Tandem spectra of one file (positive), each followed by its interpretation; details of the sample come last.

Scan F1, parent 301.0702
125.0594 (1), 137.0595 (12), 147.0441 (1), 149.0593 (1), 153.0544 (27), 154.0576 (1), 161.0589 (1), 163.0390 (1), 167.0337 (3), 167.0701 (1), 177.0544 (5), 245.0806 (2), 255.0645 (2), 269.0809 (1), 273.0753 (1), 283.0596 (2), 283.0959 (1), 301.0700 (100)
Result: Ion formula C16H13O6+; adduct and structure open. It comes off at 10.6 min.
Fragment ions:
  137.0595: C8H9O2+
  153.0544: C8H9O3+
  167.0337: C8H7O4+
  177.0544: C10H9O3+
  245.0806: C14H13O4+ (C2O2 lost)
  255.0645: C15H11O4+ (CH2O2 lost)
  283.0596: C16H11O5+ (H2O lost)
  301.0700: C16H13O6+ (precursor)

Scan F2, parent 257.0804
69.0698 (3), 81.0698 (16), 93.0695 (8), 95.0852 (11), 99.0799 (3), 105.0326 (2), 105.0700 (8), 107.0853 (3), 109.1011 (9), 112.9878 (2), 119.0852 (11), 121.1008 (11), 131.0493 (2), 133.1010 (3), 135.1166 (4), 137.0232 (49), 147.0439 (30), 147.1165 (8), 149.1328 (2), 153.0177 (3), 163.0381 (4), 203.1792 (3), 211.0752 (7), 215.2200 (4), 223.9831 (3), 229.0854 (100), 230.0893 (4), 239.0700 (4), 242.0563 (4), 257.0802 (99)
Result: Ion formula C15H13O4+; adduct and structure open. It comes off at 10.6 min.
Chance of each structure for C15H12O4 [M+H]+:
  Liquiritigenin, O=C1CC(c2ccc(O)cc2)Oc2cc(O)ccc21 0.16
  2-Dehydro-O-desmethylangolensin, C=C(C(=O)c1ccc(O)cc1O)c1ccc(O)cc1 0.08
  Cochlearin F, CC(C=O)=CC=CC=C1Oc2ccc(O)cc2C1=O 0.06
  isoliquiritigenin, O=C(C=Cc1ccc(O)cc1)c1ccc(O)cc1O 0.04
  Dihydrodaidzein, O=C1c2ccc(O)cc2OCC1c1ccc(O)cc1 0.04
  not listed 0.62
Fragment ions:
  93.0695: C7H9+
  105.0700: C8H9+
  137.0232: C7H5O3+
  147.0439: C9H7O2+
  211.0752: C14H11O2+ (CH2O2 lost)
  229.0854: C14H13O3+ (CO lost)
  257.0802: C15H13O4+ (precursor)

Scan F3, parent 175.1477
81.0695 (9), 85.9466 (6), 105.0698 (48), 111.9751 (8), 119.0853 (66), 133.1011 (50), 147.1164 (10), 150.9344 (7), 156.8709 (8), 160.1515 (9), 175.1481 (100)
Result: Ion formula C13H19+; adduct and structure open. It comes off at 10.6 min.
Chance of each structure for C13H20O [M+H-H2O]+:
  2,5,5-trimethyl-1,3,6,7-tetrahydronaphthalen-2-ol, CC1(O)CC=C2C(=CCCC2(C)C)C1 0.12
  CC1=CC2=CC(O)CC(C)(C)C2CC1 (in silico) 0.03
  not listed 0.85
Fragment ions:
  81.0695: C6H9+ (C7H10 lost)
  105.0698: C8H9+ (C5H10 lost)
  119.0853: C9H11+ (C4H8 lost)
  133.1011: C10H13+ (C3H6 lost)
  147.1164: C11H15+ (C2H4 lost)
  175.1481: C13H19+ (precursor)

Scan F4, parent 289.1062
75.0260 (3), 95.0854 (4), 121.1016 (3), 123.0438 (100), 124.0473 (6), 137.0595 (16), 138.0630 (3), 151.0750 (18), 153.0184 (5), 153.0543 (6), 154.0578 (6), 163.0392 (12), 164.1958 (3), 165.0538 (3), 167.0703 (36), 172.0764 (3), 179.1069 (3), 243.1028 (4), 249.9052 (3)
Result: Likely formula C16H16O5 ([M+H]+, ion C16H17O5+). It comes off at 10.7 min.
Fragment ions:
  123.0438: C7H7O2+
  137.0595: C8H9O2+
  151.0750: C9H11O2+
  153.0184: C7H5O4+
  153.0543: C8H9O3+
  163.0392: C9H7O3+
  167.0703: C9H11O3+

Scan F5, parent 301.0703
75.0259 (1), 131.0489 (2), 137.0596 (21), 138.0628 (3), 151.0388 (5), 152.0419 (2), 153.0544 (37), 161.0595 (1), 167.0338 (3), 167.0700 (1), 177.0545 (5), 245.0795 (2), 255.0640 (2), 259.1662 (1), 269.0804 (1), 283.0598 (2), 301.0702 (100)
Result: Ion formula C16H13O6+; adduct and structure open. It comes off at 10.7 min.
Fragment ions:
  131.0489: C9H7O+
  137.0596: C8H9O2+
  151.0388: C8H7O3+
  153.0544: C8H9O3+
  167.0338: C8H7O4+
  177.0545: C10H9O3+
  245.0795: C14H13O4+ (C2O2 lost)
  255.0640: C15H11O4+ (CH2O2 lost)
  283.0598: C16H11O5+ (H2O lost)
  301.0702: C16H13O6+ (precursor)

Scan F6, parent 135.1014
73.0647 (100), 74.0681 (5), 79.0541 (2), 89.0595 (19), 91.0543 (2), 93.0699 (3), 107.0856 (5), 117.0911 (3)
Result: Ion formula C6H15O3+; adduct and structure open. Class: Organooxygen compounds. It comes off at 10.8 min.
Fragment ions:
  73.0647: C4H9O+ (C2H6O2 lost)
  89.0595: C4H9O2+ (C2H6O lost)

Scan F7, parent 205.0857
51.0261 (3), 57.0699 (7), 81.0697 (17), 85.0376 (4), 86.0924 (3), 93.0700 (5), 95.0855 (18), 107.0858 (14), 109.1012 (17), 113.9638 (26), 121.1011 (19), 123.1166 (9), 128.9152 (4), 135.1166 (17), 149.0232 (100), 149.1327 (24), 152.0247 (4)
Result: Ion formula C12H13O3+; adduct and structure open. Class: Benzene and substituted derivatives. It comes off at 10.8 min.
Fragment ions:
  57.0699: C4H9+
  81.0697: C6H9+
  93.0700: C7H9+
  107.0858: C8H11+ (C4H2O3 lost)
  121.1011: C9H13+ (C3O3 lost)
  149.0232: C8H5O3+ (C4H8 lost)

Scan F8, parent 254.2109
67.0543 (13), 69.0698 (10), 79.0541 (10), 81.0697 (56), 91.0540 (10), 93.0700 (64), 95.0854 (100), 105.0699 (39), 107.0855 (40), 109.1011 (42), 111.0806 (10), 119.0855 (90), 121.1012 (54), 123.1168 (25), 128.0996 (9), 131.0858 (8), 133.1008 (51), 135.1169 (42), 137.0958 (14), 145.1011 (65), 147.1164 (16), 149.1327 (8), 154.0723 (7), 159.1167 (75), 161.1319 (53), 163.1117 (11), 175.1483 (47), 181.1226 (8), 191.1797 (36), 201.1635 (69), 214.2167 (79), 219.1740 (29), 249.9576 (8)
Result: Ion formula C15H28NO2+; adduct and structure open. It comes off at 10.8 min.
Fragment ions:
  67.0543: C5H7+
  69.0698: C5H9+
  79.0541: C6H7+
  81.0697: C6H9+
  91.0540: C7H7+
  93.0700: C7H9+
  95.0854: C7H11+
  105.0699: C8H9+
  107.0855: C8H11+
  109.1011: C8H13+
  111.0806: C7H11O+
  119.0855: C9H11+
  121.1012: C9H13+
  123.1168: C9H15+
  131.0858: C10H11+
  133.1008: C10H13+
  135.1169: C10H15+
  137.0958: C9H13O+
  149.1327: C11H17+
  159.1167: C12H15+ (C3H13NO2 lost)
  161.1319: C12H17+ (C3H11NO2 lost)
  175.1483: C13H19+ (C2H9NO2 lost)
  181.1226: C11H17O2+ (C4H11N lost)
  191.1797: C14H23+ (CH5NO2 lost)
  201.1635: C15H21+ (2 H2O + NH3 lost)
  219.1740: C15H23O+ (H2O + NH3 lost)

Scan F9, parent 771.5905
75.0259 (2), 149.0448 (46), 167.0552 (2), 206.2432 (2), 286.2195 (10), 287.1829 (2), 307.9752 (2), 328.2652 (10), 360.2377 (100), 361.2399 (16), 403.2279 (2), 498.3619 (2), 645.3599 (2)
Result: Not annotated. It comes off at 10.9 min.

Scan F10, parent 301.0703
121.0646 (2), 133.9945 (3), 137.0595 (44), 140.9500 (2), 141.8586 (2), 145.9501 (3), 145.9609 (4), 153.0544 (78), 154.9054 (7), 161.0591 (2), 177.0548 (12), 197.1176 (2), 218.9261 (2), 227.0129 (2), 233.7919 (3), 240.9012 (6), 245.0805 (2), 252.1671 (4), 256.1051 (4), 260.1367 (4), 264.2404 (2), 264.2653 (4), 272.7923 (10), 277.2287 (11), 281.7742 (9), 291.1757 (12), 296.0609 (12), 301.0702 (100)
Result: Ion formula C16H13O6+; adduct and structure open. It comes off at 10.9 min.
Fragment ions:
  137.0595: C8H9O2+
  153.0544: C8H9O3+
  177.0548: C10H9O3+
  301.0702: C16H13O6+ (precursor)

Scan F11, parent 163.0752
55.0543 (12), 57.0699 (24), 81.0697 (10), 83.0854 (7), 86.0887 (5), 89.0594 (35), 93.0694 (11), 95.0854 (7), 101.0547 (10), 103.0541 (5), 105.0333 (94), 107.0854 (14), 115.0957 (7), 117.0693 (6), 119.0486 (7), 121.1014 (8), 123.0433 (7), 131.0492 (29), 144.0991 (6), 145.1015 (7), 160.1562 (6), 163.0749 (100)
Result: Ion formula C10H11O2+; adduct and structure open. It comes off at 11.0 min.
Chance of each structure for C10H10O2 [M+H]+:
  Benzoylacetone, CC(=O)CC(=O)c1ccccc1 0.15
  not listed 0.85
Fragment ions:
  55.0543: C4H7+
  81.0697: C6H9+ (C4H2O2 lost)
  93.0694: C7H9+ (C3H2O2 lost)
  103.0541: C8H7+ (C2H4O2 lost)
  105.0333: C7H5O+ (C3H6O lost)
  107.0854: C8H11+ (C2O2 lost)
  117.0693: C9H9+ (CH2O2 lost)
  119.0486: C8H7O+ (C2H4O lost)
  123.0433: C7H7O2+ (C3H4 lost)
  131.0492: C9H7O+ (CH4O lost)
  163.0749: C10H11O2+ (precursor)

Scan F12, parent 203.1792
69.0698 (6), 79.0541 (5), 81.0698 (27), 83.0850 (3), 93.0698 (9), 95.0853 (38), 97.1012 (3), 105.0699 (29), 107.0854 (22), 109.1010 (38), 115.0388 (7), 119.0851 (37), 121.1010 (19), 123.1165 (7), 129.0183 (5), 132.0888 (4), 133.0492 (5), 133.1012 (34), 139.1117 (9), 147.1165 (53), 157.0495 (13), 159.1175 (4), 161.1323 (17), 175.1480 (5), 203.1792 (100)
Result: Ion formula C15H23+; adduct and structure open. It comes off at 11.0 min.
Fragment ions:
  69.0698: C5H9+
  79.0541: C6H7+
  81.0698: C6H9+
  83.0850: C6H11+
  93.0698: C7H9+
  95.0853: C7H11+
  97.1012: C7H13+
  105.0699: C8H9+ (C7H14 lost)
  107.0854: C8H11+ (C7H12 lost)
  109.1010: C8H13+ (C7H10 lost)
  119.0851: C9H11+ (C6H12 lost)
  121.1010: C9H13+ (C6H10 lost)
  123.1165: C9H15+ (C6H8 lost)
  133.1012: C10H13+ (C5H10 lost)
  147.1165: C11H15+ (C4H8 lost)
  159.1175: C12H15+ (C3H8 lost)
  161.1323: C12H17+ (C3H6 lost)
  175.1480: C13H19+ (C2H4 lost)
  203.1792: C15H23+ (precursor)

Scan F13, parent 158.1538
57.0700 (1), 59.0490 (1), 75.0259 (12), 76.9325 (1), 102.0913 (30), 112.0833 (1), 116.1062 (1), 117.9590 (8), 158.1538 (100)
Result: Likely formula C9H19NO ([M+H]+, ion C9H20NO+). It comes off at 11.1 min.
Fragment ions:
  57.0700: C4H9+
  102.0913: C5H12NO+ (C4H8 lost)
  158.1538: C9H20NO+ (precursor)

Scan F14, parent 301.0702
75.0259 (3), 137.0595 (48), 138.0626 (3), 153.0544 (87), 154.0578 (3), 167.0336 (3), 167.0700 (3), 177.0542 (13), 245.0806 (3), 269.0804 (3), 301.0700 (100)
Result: Ion formula C16H13O6+; adduct and structure open. It comes off at 11.1 min.
Fragment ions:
  137.0595: C8H9O2+
  153.0544: C8H9O3+
  177.0542: C10H9O3+
  301.0700: C16H13O6+ (precursor)

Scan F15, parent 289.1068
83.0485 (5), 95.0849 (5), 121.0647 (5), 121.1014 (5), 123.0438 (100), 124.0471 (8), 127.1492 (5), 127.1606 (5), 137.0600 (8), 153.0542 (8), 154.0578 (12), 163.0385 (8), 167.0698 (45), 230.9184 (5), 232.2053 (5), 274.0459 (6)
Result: Likely formula C16H16O5 ([M+H]+, ion C16H17O5+). It comes off at 11.1 min.
Fragment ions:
  83.0485: C5H7O+
  95.0849: C7H11+
  121.0647: C8H9O+
  121.1014: C9H13+
  123.0438: C7H7O2+
  137.0600: C8H9O2+
  153.0542: C8H9O3+
  163.0385: C9H7O3+
  167.0698: C9H11O3+

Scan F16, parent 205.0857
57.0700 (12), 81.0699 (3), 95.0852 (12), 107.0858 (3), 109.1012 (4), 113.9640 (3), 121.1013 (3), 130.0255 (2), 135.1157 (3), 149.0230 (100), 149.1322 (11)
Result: Ion formula C12H13O3+; adduct and structure open. Class: Benzene and substituted derivatives. It comes off at 11.1 min.
Fragment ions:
  57.0700: C4H9+
  149.0230: C8H5O3+ (C4H8 lost)

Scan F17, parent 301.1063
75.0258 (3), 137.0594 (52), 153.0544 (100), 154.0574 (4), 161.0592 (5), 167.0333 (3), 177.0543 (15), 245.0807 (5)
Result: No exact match. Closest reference: Pterocarpin methylether, COc1ccc2c(c1)OCC1c3cc4c(cc3OC21)OCO4 ([M+H]+ 299.0914), shifted by +2.0157 (+H2). (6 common, 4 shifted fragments) Likely C17H16O5, observed as [M+H]+. Treat the relationship as a lead only. It comes off at 11.1 min.
Fragment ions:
  137.0594: C8H9O2+
  153.0544: C8H9O3+
  161.0592: C10H9O2+
  177.0543: C10H9O3+

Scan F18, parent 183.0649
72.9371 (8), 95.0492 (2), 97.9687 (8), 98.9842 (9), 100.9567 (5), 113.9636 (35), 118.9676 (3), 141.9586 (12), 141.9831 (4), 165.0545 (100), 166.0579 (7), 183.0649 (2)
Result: Likely formula C9H10O4 ([M+H]+, ion C9H11O4+). It comes off at 11.2 min.
Fragment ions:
  165.0545: C9H9O3+ (H2O lost)
  183.0649: C9H11O4+ (precursor)

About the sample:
The study covers: Aspergillaceae sp., Meruliaceae sp.
Mass spectrometer: Q Exactive Plus
Sample: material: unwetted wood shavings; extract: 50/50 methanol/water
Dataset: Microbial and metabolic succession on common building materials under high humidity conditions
